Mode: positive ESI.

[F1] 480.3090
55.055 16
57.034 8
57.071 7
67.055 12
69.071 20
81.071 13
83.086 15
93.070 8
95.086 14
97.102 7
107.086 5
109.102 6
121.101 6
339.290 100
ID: Level 3: LPE 18:1 | C23H46NO7P | [M+H]+. CE 27.5.
Assigned peaks: 339.290 C21H39O3+ (C2H8NO4P lost); 121.101 C9H13+; 109.102 C8H13+; 107.086 C8H11+; 97.102 C7H13+; 95.086 C7H11+; 93.070 C7H9+; 83.086 C6H11+; 81.071 C6H9+; 69.071 C5H9+; 67.055 C5H7+; 57.071 C4H9+; 57.034 C3H5O+; 55.055 C4H7+

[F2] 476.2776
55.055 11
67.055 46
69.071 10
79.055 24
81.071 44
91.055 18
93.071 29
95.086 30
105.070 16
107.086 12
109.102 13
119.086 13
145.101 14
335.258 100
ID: lysophosphatidylethanolamine; LPE 18:3; C23H42NO7P; [M+H]+. Double-bond position and branching are not determined. CE 27.5.
Assigned peaks: 335.258 C21H35O3+ (C2H8NO4P lost); 145.101 C11H13+; 119.086 C9H11+; 109.102 C8H13+; 107.086 C8H11+; 105.070 C8H9+; 95.086 C7H11+; 93.071 C7H9+; 91.055 C7H7+; 81.071 C6H9+; 79.055 C6H7+; 69.071 C5H9+; 67.055 C5H7+; 55.055 C4H7+

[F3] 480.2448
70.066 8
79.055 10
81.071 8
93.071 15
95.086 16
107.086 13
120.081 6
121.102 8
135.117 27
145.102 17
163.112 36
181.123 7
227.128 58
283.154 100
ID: Ion C21H38NO11+, likely [M+NH4]+ of C21H34O11; structure open. CE 27.5.
Assigned peaks: 283.154 C15H23O5+ (C6H15NO6 lost); 227.128 C12H19O4+; 181.123 C11H17O2+; 163.112 C11H15O+; 145.102 C11H13+; 135.117 C10H15+; 121.102 C9H13+; 107.086 C8H11+; 95.086 C7H11+; 93.071 C7H9+; 81.071 C6H9+; 79.055 C6H7+

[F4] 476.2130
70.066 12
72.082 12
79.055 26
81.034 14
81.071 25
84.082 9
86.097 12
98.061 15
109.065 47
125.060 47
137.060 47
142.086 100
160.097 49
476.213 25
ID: The ion is C21H34NO11+. CE 27.5.
Assigned peaks: 476.213 C21H34NO11+ (precursor); 160.097 C7H14NO3+; 137.060 C8H9O2+; 125.060 C7H9O2+; 109.065 C7H9O+; 81.071 C6H9+; 81.034 C5H5O+; 79.055 C6H7+

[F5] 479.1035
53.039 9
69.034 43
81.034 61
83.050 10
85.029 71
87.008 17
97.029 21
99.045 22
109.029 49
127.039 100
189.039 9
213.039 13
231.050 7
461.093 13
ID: Best ion formula, uncertain: C18H23O15+. CE 27.5.
Assigned peaks: 461.093 C18H21O14+ (H2O lost); 231.050 C9H11O7+; 213.039 C9H9O6+; 189.039 C7H9O6+; 127.039 C6H7O3+; 109.029 C6H5O2+; 99.045 C5H7O2+; 97.029 C5H5O2+; 87.008 C3H3O3+; 85.029 C4H5O2+; 83.050 C5H7O+; 81.034 C5H5O+; 69.034 C4H5O+; 53.039 C4H5+

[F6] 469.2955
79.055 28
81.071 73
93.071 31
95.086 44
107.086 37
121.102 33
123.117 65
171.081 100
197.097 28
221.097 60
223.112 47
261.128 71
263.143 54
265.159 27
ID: Best ion formula, uncertain: C29H41O5+. CE 27.5.
Assigned peaks: 265.159 C19H21O+; 263.143 C19H19O+; 223.112 C16H15O+; 221.097 C16H13O+; 197.097 C14H13O+; 171.081 C12H11O+; 123.117 C9H15+; 121.102 C9H13+; 107.086 C8H11+; 95.086 C7H11+; 93.071 C7H9+; 81.071 C6H9+; 79.055 C6H7+

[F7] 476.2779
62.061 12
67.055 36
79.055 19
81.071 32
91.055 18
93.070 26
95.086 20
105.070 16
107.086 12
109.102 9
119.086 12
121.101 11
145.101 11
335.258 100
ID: [M+H]+ of LPE 18:3, C23H42NO7P (rule-based lipid annotation). The chain is known only by its carbons and double bonds. CE 27.5.
Assigned peaks: 335.258 C21H35O3+ (C2H8NO4P lost); 145.101 C11H13+; 121.101 C9H13+; 119.086 C9H11+; 109.102 C8H13+; 107.086 C8H11+; 105.070 C8H9+; 95.086 C7H11+; 93.070 C7H9+; 91.055 C7H7+; 81.071 C6H9+; 79.055 C6H7+; 67.055 C5H7+; 62.061 C2H8NO+

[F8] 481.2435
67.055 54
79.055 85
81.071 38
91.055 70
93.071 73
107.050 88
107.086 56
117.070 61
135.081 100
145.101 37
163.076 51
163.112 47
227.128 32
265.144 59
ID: Ion C25H37O9+; neutral C25H36O9, RDBE 8; structure open. CE 27.5.
Assigned peaks: 265.144 C15H21O4+; 227.128 C12H19O4+; 163.112 C11H15O+; 163.076 C10H11O2+; 145.101 C11H13+; 135.081 C9H11O+; 117.070 C9H9+; 107.086 C8H11+; 107.050 C7H7O+; 93.071 C7H9+; 91.055 C7H7+; 81.071 C6H9+; 79.055 C6H7+; 67.055 C5H7+

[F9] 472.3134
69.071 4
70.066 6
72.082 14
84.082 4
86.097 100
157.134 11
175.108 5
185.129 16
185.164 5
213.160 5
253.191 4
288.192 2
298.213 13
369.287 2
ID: Ion C22H42N5O6+, likely [M+H]+ of C22H41N5O6; structure open. CE 27.5.
Assigned peaks: 298.213 C15H28N3O3+ (C7H14N2O3 lost); 213.160 C11H21N2O2+; 185.129 C9H17N2O2+; 175.108 C7H15N2O3+; 157.134 C8H17N2O+; 86.097 C5H12N+; 72.082 C4H10N+; 70.066 C4H8N+; 69.071 C5H9+

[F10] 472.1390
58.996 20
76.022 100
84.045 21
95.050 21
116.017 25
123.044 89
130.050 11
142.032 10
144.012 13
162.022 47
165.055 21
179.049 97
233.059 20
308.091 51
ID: Level 3: related to the [M+H]+ ion of S-(4-Hydroxybenzyl)glutathione, NC(CCC(=O)NC(CSCc1ccc(O)cc1)C(=O)NCC(=O)O)C(=O)O, with +C2H2O2 (+58.0055 Da). 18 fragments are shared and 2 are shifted. So [M+H]+ of C19H25N3O9S. The formula is firmer than the structure. CE 27.5.
Assigned peaks: 308.091 C10H18N3O6S+ (C9H8O3 lost); 233.059 C8H13N2O4S+; 165.055 C9H9O3+; 162.022 C5H8NO3S+; 144.012 C5H6NO2S+; 142.032 C6H8NOS+; 130.050 C5H8NO3+; 116.017 C4H6NOS+; 95.050 C6H7O+; 84.045 C4H6NO+; 76.022 C2H6NS+; 58.996 C2H3S+

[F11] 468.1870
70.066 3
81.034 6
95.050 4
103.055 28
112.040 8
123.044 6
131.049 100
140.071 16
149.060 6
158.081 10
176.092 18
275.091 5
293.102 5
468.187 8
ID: The ion is C22H30NO10+. CE 27.5.
Assigned peaks: 468.187 C22H30NO10+ (precursor); 293.102 C15H17O6+ (C7H13NO4 lost); 275.091 C15H15O5+ (C7H15NO5 lost); 176.092 C7H14NO4+; 158.081 C7H12NO3+; 149.060 C9H9O2+; 140.071 C7H10NO2+; 131.049 C9H7O+; 123.044 C7H7O2+; 112.040 C5H6NO2+; 103.055 C8H7+; 81.034 C5H5O+

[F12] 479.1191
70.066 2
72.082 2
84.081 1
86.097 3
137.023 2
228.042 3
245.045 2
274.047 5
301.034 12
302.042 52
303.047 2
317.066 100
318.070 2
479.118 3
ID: The ion is C22H23O12+. CE 27.5.
Assigned peaks: 479.118 C22H23O12+ (precursor); 317.066 C16H13O7+ (C6H10O5 lost); 302.042 C15H10O7+•; 301.034 C15H9O7+ (C7H14O5 lost)

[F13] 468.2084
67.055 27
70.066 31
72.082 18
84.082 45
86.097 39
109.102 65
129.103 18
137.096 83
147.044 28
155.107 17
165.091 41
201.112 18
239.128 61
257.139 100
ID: The ion is C19H34NO12+. CE 27.5.
Assigned peaks: 257.139 C13H21O5+; 239.128 C13H19O4+; 201.112 C10H17O4+; 165.091 C10H13O2+; 155.107 C9H15O2+; 147.044 C9H7O2+; 137.096 C9H13O+; 109.102 C8H13+; 67.055 C5H7+

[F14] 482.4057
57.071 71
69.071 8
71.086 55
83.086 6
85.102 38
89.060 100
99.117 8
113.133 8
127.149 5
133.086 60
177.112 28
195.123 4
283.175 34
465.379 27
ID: Ion C25H56NO7+, likely [M+NH4]+ of C25H52O7; structure open. CE 27.5.
Chance of each structure for C25H52O7 [M+NH4]+: 30% CCCCCCCCCCCCCOCCOCCOCCOCCOCCOCCO; 10% CC(C)CCCCCCCCCCOCCOCCOCCOCCOCCOCCO; 60% other
Assigned peaks: 465.379 C25H53O7+ (NH3 lost); 283.175 C12H27O7+ (C13H29N lost); 195.123 C8H19O5+; 127.149 C9H19+; 113.133 C8H17+; 99.117 C7H15+; 85.102 C6H13+; 83.086 C6H11+; 71.086 C5H11+; 69.071 C5H9+; 57.071 C4H9+

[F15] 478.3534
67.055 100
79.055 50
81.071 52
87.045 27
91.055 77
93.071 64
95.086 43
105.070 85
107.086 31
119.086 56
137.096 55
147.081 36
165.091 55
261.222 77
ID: Ion C28H48NO5+, likely [M+NH4]+ of C28H44O5; structure open. CE 27.5.
Assigned peaks: 261.222 C18H29O+; 165.091 C10H13O2+; 147.081 C10H11O+; 137.096 C9H13O+; 119.086 C9H11+; 107.086 C8H11+; 105.070 C8H9+; 95.086 C7H11+; 93.071 C7H9+; 91.055 C7H7+; 87.045 C4H7O2+; 81.071 C6H9+; 79.055 C6H7+; 67.055 C5H7+

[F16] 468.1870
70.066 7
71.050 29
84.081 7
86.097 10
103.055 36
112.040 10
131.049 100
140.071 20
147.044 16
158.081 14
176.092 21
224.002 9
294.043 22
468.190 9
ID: The ion is C22H30NO10+. CE 27.5.
Assigned peaks: 468.190 C22H30NO10+ (precursor); 176.092 C7H14NO4+; 158.081 C7H12NO3+; 147.044 C9H7O2+; 140.071 C7H10NO2+; 131.049 C9H7O+; 112.040 C5H6NO2+; 103.055 C8H7+; 86.097 C5H12N+; 84.081 C5H10N+; 71.050 C4H7O+; 70.066 C4H8N+

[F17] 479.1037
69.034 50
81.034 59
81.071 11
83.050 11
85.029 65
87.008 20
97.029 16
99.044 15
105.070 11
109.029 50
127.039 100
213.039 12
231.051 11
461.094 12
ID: Best ion formula, uncertain: C18H23O15+. CE 27.5.
Assigned peaks: 461.094 C18H21O14+ (H2O lost); 231.051 C9H11O7+; 213.039 C9H9O6+; 127.039 C6H7O3+; 109.029 C6H5O2+; 105.070 C8H9+; 99.044 C5H7O2+; 97.029 C5H5O2+; 87.008 C3H3O3+; 85.029 C4H5O2+; 83.050 C5H7O+; 81.071 C6H9+; 81.034 C5H5O+; 69.034 C4H5O+

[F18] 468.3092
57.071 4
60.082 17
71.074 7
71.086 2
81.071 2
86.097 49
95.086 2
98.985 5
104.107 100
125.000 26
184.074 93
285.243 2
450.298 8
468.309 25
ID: LPC 14:0, C22H46NO7P, [M+H]+; lysophosphatidylcholine by its class-specific fragments. CE 27.5.
Assigned peaks: 468.309 C22H47NO7P+ (precursor); 184.074 C5H15NO4P+; 125.000 C2H6O4P+; 104.107 C5H14NO+; 98.985 H4O4P+; 86.097 C5H12N+; 60.082 C3H10N+

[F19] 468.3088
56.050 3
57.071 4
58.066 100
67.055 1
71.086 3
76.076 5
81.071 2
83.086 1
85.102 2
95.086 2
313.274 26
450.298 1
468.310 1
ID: The ion is C22H47NO7P+. CE 27.5.
Assigned peaks: 468.310 C22H47NO7P+ (precursor); 313.274 C19H37O3+ (C3H10NO4P lost); 76.076 C3H10NO+; 58.066 C3H8N+; 57.071 C4H9+

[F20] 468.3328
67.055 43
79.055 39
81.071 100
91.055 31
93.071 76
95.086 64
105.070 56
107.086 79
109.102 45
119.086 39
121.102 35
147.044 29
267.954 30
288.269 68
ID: The ion is C26H46NO6+. CE 27.5.
Assigned peaks: 288.269 C20H34N+ (C6H12O6 lost); 147.044 C9H7O2+; 121.102 C9H13+; 119.086 C9H11+; 109.102 C8H13+; 107.086 C8H11+; 105.070 C8H9+; 95.086 C7H11+; 93.071 C7H9+; 91.055 C7H7+; 81.071 C6H9+; 79.055 C6H7+; 67.055 C5H7+

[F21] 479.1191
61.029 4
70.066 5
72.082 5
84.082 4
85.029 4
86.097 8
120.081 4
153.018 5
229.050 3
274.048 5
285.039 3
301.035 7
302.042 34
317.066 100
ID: The ion is C22H23O12+. Class: Flavonoids. CE 27.5.
Assigned peaks: 317.066 C16H13O7+ (C6H10O5 lost); 302.042 C15H10O7+•; 301.035 C15H9O7+ (C7H14O5 lost); 153.018 C7H5O4+

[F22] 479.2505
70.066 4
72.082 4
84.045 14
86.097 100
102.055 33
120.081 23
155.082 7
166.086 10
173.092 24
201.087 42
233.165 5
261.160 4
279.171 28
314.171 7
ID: Ion C23H35N4O7+, likely [M+H]+ of C23H34N4O7; structure open. CE 27.5.
Assigned peaks: 279.171 C15H23N2O3+; 233.165 C14H21N2O+; 201.087 C8H13N2O4+; 173.092 C7H13N2O3+; 166.086 C9H12NO2+; 155.082 C7H11N2O2+; 120.081 C8H10N+; 102.055 C4H8NO2+; 86.097 C5H12N+; 84.045 C4H6NO+

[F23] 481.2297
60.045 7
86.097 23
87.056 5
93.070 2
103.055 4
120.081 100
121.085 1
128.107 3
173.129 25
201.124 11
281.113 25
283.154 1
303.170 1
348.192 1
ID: Ion C22H33N4O8+, likely [M+H]+ of C22H32N4O8; structure open. CE 27.5.
Chance of each structure for C22H32N4O8 [M+H]+: 15% CC(C)CC(NC(=O)C(N)CO)C(=O)NC(Cc1ccccc1)C(=O)NC(CC(=O)O)C(=O)O (in silico); 6% CCC(C)C(NC(=O)C(N)CO)C(=O)NC(Cc1ccccc1)C(=O)NC(CC(=O)O)C(=O)O (in silico); 79% other
Assigned peaks: 281.113 C13H17N2O5+; 201.124 C9H17N2O3+; 173.129 C8H17N2O2+; 120.081 C8H10N+; 87.056 C3H7N2O+; 86.097 C5H12N+; 60.045 C2H6NO+

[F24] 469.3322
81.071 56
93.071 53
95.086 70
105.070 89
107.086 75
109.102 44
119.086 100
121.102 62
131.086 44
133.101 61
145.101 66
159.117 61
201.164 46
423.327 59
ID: Ion C30H45O4+, likely [M+H]+ of C30H44O4; structure open. CE 27.5.
Chance of each structure for C30H44O4 [M+H]+: 8% CC1(C(=O)O)CCC2(C)CCC3(C)C(=C2C1)CC(=O)C1C2(C)CCC(=O)C(C)(C)C2CCC13C; 3% CC1(C)CCC23CCC4(C)C(CCC5C6(C)CC(=O)C(=O)C(C)(C)C6CCC54C)C2C1OC3=O; 89% other
Assigned peaks: 423.327 C29H43O2+ (CH2O2 lost); 201.164 C15H21+; 159.117 C12H15+; 145.101 C11H13+; 133.101 C10H13+; 131.086 C10H11+; 121.102 C9H13+; 119.086 C9H11+; 109.102 C8H13+; 107.086 C8H11+; 105.070 C8H9+; 95.086 C7H11+; 93.071 C7H9+; 81.071 C6H9+

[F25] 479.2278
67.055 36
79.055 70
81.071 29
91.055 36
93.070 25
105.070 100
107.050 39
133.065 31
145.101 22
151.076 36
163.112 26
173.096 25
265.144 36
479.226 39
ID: The ion is C25H35O9+. CE 27.5.
Assigned peaks: 479.226 C25H35O9+ (precursor); 265.144 C15H21O4+; 173.096 C12H13O+; 163.112 C11H15O+; 151.076 C9H11O2+; 145.101 C11H13+; 133.065 C9H9O+; 107.050 C7H7O+; 105.070 C8H9+; 93.070 C7H9+; 91.055 C7H7+; 81.071 C6H9+; 79.055 C6H7+; 67.055 C5H7+

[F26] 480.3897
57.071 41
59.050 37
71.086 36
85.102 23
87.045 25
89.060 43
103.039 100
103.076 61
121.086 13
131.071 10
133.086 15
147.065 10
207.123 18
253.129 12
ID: Ion C25H54NO7+, likely [M+NH4]+ of C25H50O7; structure open. CE 27.5.
Chance of each structure for C25H50O7 [M+NH4]+: 8% CCCCCCCCCCCCCCCOC(=O)COCCOCCOCCOCCO (in silico); 7% CCCCCCCCCCCCCCCOCCOCCOCCOCCOCC(=O)O; 85% other
Assigned peaks: 253.129 C10H21O7+; 207.123 C9H19O5+; 147.065 C6H11O4+; 131.071 C6H11O3+; 121.086 C5H13O3+; 103.076 C5H11O2+; 103.039 C4H7O3+; 87.045 C4H7O2+; 85.102 C6H13+; 71.086 C5H11+; 59.050 C3H7O+; 57.071 C4H9+

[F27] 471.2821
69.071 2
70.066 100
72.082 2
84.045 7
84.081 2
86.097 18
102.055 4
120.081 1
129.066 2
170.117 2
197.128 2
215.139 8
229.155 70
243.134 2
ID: The ion is C22H39N4O7+. CE 27.5.
Assigned peaks: 229.155 C11H21N2O3+; 215.139 C10H19N2O3+; 86.097 C5H12N+; 84.045 C4H6NO+; 70.066 C4H8N+

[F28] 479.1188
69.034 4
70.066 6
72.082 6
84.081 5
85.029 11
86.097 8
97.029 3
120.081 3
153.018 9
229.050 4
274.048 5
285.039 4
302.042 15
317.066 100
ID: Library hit: Isorhamnetin-3-O-glucoside; C22H22O12; [M+H]+; COc1cc(-c2oc3cc(O)cc(O)c3c(=O)c2OC2OC(CO)C(O)C(O)C2O)ccc1O. Isomers are not excluded. CE 27.5.
Assigned peaks: 317.066 C16H13O7+ (C6H10O5 lost); 302.042 C15H10O7+•; 285.039 C15H9O6+ (C7H14O6 lost); 229.050 C13H9O4+; 153.018 C7H5O4+; 97.029 C5H5O2+; 85.029 C4H5O2+; 69.034 C4H5O+

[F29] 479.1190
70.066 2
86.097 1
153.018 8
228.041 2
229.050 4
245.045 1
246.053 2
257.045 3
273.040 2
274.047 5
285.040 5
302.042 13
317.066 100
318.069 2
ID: C22H22O12, seen as [M+H]+. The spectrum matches Isorhamnetin-3-O-glucoside, COc1cc(-c2oc3cc(O)cc(O)c3c(=O)c2OC2OC(CO)C(O)C(O)C2O)ccc1O (MSI level 2). No standard was run, so an isomer is possible. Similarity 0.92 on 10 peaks. CE 27.5.
Assigned peaks: 317.066 C16H13O7+ (C6H10O5 lost); 302.042 C15H10O7+•; 285.040 C15H9O6+ (C7H14O6 lost); 273.040 C14H9O6+; 257.045 C14H9O5+; 245.045 C13H9O5+; 229.050 C13H9O4+; 153.018 C7H5O4+

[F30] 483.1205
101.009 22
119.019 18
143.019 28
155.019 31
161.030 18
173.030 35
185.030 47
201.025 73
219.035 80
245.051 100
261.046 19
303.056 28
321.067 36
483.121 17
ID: Not annotated. CE 27.5.

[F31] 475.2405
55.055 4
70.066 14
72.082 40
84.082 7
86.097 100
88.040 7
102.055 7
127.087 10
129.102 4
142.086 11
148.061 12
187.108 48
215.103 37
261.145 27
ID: Ion C20H35N4O9+, likely [M+H]+ of C20H34N4O9; structure open. CE 27.5.
Assigned peaks: 261.145 C11H21N2O5+; 215.103 C9H15N2O4+; 187.108 C8H15N2O3+; 148.061 C5H10NO4+; 142.086 C7H12NO2+; 129.102 C6H13N2O+; 127.087 C6H11N2O+; 102.055 C4H8NO2+; 88.040 C3H6NO2+; 86.097 C5H12N+; 84.082 C5H10N+; 72.082 C4H10N+; 70.066 C4H8N+; 55.055 C4H7+

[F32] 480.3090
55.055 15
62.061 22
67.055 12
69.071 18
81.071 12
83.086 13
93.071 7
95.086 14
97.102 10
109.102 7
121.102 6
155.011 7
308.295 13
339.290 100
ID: Lipid: LPE 18:1 (C23H46NO7P, [M+H]+). CE 27.5.
Assigned peaks: 339.290 C21H39O3+ (C2H8NO4P lost); 308.295 C20H38NO+ (C3H9O6P lost); 155.011 C3H8O5P+; 121.102 C9H13+; 109.102 C8H13+; 97.102 C7H13+; 95.086 C7H11+; 93.071 C7H9+; 83.086 C6H11+; 81.071 C6H9+; 69.071 C5H9+; 67.055 C5H7+; 62.061 C2H8NO+; 55.055 C4H7+

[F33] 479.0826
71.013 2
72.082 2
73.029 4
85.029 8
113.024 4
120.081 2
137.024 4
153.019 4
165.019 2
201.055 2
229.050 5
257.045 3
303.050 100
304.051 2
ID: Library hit: Quercetin-3-O-glucuronide; C21H18O13; [M+H]+; O=C(O)C1OC(Oc2c(-c3ccc(O)c(O)c3)oc3cc(O)cc(O)c3c2=O)C(O)C(O)C1O. Regioisomers cannot be ruled out by MS2. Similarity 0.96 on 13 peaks. CE 27.5.
Assigned peaks: 303.050 C15H11O7+ (C6H8O6 lost); 257.045 C14H9O5+; 229.050 C13H9O4+; 201.055 C12H9O3+; 165.019 C8H5O4+; 153.019 C7H5O4+; 137.024 C7H5O3+; 113.024 C5H5O3+; 85.029 C4H5O2+; 73.029 C3H5O2+

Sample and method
Organism listed for the study: Lycium chinense
Mass spectrometer: Q Exactive
Study: Reference metabolome of Lycium chinense, several tissues, redundant spectra removed
